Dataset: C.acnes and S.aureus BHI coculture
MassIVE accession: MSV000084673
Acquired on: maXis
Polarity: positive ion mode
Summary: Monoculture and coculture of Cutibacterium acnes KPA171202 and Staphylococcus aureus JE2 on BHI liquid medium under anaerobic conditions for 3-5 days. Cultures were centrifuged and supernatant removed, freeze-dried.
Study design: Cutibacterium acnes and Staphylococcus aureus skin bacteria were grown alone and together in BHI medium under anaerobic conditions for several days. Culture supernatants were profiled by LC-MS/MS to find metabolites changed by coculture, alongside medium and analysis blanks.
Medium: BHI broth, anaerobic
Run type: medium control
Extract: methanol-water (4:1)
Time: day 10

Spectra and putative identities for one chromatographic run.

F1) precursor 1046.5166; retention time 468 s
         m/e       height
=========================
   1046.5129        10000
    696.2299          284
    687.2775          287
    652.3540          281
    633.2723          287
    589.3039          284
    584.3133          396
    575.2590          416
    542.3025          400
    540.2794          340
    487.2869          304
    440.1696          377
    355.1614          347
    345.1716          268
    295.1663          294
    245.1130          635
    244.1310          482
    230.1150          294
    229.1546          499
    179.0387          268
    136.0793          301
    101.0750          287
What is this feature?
Unassigned.

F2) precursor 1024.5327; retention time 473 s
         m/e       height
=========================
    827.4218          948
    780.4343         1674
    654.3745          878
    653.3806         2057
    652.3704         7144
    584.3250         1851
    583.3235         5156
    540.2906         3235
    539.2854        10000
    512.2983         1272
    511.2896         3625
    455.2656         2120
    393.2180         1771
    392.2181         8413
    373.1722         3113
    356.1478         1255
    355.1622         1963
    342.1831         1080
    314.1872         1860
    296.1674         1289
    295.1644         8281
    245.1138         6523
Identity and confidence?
Unknown.

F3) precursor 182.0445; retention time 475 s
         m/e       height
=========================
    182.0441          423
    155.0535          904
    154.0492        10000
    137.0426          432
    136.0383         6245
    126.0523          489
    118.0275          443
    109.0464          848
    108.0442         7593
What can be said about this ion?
Peaks explained: 154.0492 C7H8NO3+, 108.0442 C6H6NO+. Likely formula C8H7NO4 ([M+H]+, ion C8H8NO4+).

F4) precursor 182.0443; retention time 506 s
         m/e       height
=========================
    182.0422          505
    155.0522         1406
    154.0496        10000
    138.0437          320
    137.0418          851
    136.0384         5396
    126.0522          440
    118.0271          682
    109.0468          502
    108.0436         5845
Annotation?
Assigned ions: 154.0496 C7H8NO3+, 136.0384 C7H6NO2+, 108.0436 C6H6NO+. Likely formula C8H7NO4 ([M+H]+, ion C8H8NO4+).

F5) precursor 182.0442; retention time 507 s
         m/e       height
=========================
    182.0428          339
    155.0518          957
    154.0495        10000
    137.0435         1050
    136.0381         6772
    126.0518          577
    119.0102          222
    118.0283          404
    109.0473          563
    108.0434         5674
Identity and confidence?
Likely formula C8H7NO4 ([M+H]+, ion C8H8NO4+).

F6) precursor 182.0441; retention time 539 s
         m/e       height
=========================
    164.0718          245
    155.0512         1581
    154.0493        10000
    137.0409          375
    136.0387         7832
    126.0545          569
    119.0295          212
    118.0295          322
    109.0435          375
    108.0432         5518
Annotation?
Fragments: 154.0493 C7H8NO3+, 136.0387 C7H6NO2+, 108.0432 C6H6NO+. Likely formula C8H7NO4 ([M+H]+, ion C8H8NO4+).

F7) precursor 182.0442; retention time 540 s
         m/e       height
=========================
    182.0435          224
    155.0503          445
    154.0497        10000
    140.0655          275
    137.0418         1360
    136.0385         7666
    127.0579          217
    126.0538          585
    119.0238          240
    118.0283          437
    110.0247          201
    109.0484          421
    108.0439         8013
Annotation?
Peaks explained: 154.0497 C7H8NO3+, 136.0385 C7H6NO2+, 126.0538 C6H8NO2+, 108.0439 C6H6NO+. Likely formula C8H7NO4 ([M+H]+, ion C8H8NO4+).

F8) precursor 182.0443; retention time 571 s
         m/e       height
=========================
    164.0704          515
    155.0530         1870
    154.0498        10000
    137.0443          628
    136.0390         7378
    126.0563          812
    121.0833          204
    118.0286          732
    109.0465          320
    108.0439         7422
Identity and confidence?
Fragments: 154.0498 C7H8NO3+, 136.0390 C7H6NO2+, 108.0439 C6H6NO+. Likely formula C8H7NO4 ([M+H]+, ion C8H8NO4+).

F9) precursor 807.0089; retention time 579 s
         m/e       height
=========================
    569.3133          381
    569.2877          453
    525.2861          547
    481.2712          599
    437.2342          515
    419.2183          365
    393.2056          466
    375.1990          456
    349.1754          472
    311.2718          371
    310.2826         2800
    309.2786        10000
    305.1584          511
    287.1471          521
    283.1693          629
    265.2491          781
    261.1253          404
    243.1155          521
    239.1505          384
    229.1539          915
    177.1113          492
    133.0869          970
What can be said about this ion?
No annotation.

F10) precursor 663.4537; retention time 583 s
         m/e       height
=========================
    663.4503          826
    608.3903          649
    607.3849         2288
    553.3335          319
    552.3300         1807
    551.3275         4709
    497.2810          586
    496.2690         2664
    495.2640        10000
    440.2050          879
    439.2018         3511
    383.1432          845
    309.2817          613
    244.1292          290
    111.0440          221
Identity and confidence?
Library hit: Tris(2,4-di-tert-butylphenyl)phosphate; C42H63O4P; [M+H]+; CC(C)(C)c1ccc(OP(=O)(Oc2ccc(C(C)(C)C)cc2C(C)(C)C)Oc2ccc(C(C)(C)C)cc2C(C)(C)C)c(C(C)(C)C)c1.

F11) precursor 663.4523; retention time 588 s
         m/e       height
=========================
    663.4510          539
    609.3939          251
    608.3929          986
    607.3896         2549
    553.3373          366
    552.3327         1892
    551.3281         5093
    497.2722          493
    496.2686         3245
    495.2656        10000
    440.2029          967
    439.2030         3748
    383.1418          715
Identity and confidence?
Neutral formula C42H63O4P ([M+H]+); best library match Tris(2,4-di-tert-butylphenyl)phosphate, SMILES c1(C(C)(C)C)cc(C(C)(C)C)ccc1OP(=O)(Oc1ccc(C(C)(C)C)cc1C(C)(C)C)Oc1ccc(C(C)(C)C)cc1C(C)(C)C.

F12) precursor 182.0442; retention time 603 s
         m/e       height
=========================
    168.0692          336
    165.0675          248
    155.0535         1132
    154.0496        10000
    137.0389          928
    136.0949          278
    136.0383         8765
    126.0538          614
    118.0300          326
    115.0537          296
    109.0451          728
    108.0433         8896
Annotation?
Likely formula C8H7NO4 ([M+H]+, ion C8H8NO4+).
